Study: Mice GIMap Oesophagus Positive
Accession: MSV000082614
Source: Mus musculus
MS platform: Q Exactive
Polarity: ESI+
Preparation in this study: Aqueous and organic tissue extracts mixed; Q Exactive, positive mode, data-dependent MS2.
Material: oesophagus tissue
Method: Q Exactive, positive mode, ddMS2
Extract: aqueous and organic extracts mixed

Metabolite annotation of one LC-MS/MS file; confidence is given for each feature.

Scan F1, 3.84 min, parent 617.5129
55.0546|33 C4H7+
57.0702|29 C4H9+
67.0544|100 C5H7+
69.0700|43 C5H9+
79.0542|52 C6H7+
81.0700|95 C6H9+
83.0858|31 C6H11+
91.0545|32 C7H7+
93.0699|74 C7H9+
95.0856|82 C7H11+
107.0854|49 C8H11+
109.1011|32 C8H13+
121.1011|36 C9H13+
617.5145|90 C39H69O5+ precursor
ID: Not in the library, but it fragments like DG 36:2 offset by -4.0313 = -H4. So [M+H]+ of C39H68O5. Likely change: four fewer hydrogens (two more double bonds or rings). Treat the relationship as a lead only.

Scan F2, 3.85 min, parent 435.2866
55.0546|6 C4H7+
57.0337|4 C3H5O+
67.0543|6 C5H7+
69.0699|5 C5H9+
81.0699|12 C6H9+
86.0962|4
95.0856|11 C7H11+
97.1011|4 C7H13+
98.9842|5 H4O4P+
109.1011|7 C8H13+
112.9998|100 CH6O4P+
169.0260|61 C4H10O5P+
184.0731|7
187.0368|10 C4H12O6P+
ID: Likely formula C22H43O6P ([M+H]+, ion C22H44O6P+).
Possible structures for C22H43O6P [M+H]+ (probability): CCCCCCCCC=CCCCCCCC=COCC(O)COP(=O)(O)OC (in silico): 15%; other: 85%

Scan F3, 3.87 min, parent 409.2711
55.0545|6 C4H7+
57.0338|12 C3H5O+
57.0702|6 C4H9+
67.0544|3
69.0700|8 C5H9+
71.0856|5 C5H11+
81.0698|5 C6H9+
83.0856|8 C6H11+
95.0855|4
97.1012|8 C7H13+
109.1013|3
112.9997|100 C3H6KO2+
169.0260|71 C6H10KO3+
184.0729|6
ID: Composition C22H42KO4+; not identified further. This ion alone may not settle the call.

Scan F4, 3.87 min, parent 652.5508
55.0545|37 C4H7+
57.0701|38 C4H9+
59.0495|68 C3H7O+
60.0447|41
67.0544|77 C5H7+
69.0699|52 C5H9+
71.0855|35 C5H11+
81.0700|77 C6H9+
95.0856|64 C7H11+
277.2155|79 C18H29O2+
313.2733|55 C19H37O3+
351.2522|54 C21H35O4+
589.4833|100 C37H65O5+
634.6478|81
ID: Composition C39H74NO6+; not identified further. Likely class: Glycerolipids.

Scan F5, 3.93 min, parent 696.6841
55.0545|12 C4H7+
57.0702|31 C4H9+
60.0446|100 C2H6NO+
67.0543|16 C5H7+
71.0856|13 C5H11+
81.0697|15 C6H9+
82.0652|14 C5H8N+
95.0856|16 C7H11+
292.2994|41 C20H38N+
310.3096|33 C20H40NO+
311.2922|14
328.3201|24 C20H42NO2+
368.3869|12
678.6748|54 C44H88NO3+
ID: Likely formula C44H89NO4 ([M+H]+, ion C44H90NO4+). Likely class: Sphingolipids.

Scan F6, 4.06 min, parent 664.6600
56.0500|13 C3H6N+
57.0704|12 C4H9+
59.0494|19 C3H7O+
60.0448|23 C2H6NO+
67.0545|17 C5H7+
81.0698|15 C6H9+
82.0651|51 C5H8N+
95.0853|11 C7H11+
250.2531|43 C17H32N+
264.2687|94 C18H34N+
278.2843|100 C19H36N+
282.2798|11 C18H36NO+
292.3000|35 C20H38N+
646.6478|18 C43H84NO2+
ID: Fragments are those of a ceramide. Mass fits Cer 43:1;O2, C43H85NO3, as [M+H]+.

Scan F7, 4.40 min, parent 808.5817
57.0702|14 C4H9+
67.0544|28 C5H7+
69.0699|10 C5H9+
71.0730|21
71.0856|10 C5H11+
81.0699|28 C6H9+
86.0964|100 C5H12N+
95.0855|26 C7H11+
124.9998|22
146.9818|92 C2H5NaO4P+
184.0733|92
625.5155|45
749.5081|16 C41H75NaO8P+
808.5817|16 C44H84NNaO8P+ precursor
ID: Ion formula probably C44H84NNaO8P+.

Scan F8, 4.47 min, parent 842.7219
67.0543|97 C5H7+
69.0699|33 C5H9+
79.0542|47 C6H7+
81.0699|100 C6H9+
91.0542|30 C7H7+
93.0699|49 C7H9+
95.0855|80 C7H11+
109.1012|32 C8H13+
121.1012|28 C9H13+
184.0735|39 C9H12O4+•
545.4564|67 C35H61O4+
547.4720|72 C35H63O4+
571.4720|29 C37H63O4+
597.4875|46 C39H65O4+
ID: Precursor ion composition C53H96NO6+; no structure assigned.
